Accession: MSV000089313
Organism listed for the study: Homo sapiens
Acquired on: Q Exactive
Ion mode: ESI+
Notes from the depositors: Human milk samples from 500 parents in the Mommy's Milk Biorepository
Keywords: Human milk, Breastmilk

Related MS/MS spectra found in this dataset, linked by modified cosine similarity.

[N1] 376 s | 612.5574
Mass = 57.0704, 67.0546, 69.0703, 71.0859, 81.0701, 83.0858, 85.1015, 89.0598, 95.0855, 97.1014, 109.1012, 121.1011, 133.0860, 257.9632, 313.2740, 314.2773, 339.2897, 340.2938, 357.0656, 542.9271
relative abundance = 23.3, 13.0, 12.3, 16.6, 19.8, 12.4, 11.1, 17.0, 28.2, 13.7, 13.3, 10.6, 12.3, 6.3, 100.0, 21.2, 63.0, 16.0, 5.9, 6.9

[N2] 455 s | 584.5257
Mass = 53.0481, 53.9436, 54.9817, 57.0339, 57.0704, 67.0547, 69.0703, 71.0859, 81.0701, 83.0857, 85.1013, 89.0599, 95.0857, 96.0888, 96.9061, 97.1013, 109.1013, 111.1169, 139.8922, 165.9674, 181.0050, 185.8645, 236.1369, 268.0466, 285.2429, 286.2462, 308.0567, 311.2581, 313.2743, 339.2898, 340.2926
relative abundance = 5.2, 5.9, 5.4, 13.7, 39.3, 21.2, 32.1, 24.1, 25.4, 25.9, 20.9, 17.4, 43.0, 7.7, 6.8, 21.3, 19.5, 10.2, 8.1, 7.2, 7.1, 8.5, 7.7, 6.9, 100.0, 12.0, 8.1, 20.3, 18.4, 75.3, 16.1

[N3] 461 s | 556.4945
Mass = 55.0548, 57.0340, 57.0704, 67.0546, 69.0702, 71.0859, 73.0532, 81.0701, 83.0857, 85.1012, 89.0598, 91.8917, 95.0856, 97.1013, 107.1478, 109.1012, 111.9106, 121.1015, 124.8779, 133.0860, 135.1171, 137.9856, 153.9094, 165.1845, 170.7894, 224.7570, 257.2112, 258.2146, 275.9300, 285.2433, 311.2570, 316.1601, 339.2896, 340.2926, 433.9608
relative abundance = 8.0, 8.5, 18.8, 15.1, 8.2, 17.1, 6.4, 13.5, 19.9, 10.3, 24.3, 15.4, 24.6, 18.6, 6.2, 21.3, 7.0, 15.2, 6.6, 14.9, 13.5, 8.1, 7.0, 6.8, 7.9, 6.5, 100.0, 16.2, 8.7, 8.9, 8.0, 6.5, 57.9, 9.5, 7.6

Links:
N3 to N1: +56.0629, +C4H8
N2 to N1: +28.0317, +C2H4

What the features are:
N3: Likely formula C33H62O5 ([M+NH4]+, ion C33H66NO5+). Class: Glycerolipids. Estimated probability 0.97.
N1: Likely formula C37H70O5 ([M+NH4]+, ion C37H74NO5+). Class: Glycerolipids.
N2: Likely formula C35H66O5 ([M+NH4]+, ion C35H70NO5+). Class: Glycerolipids.
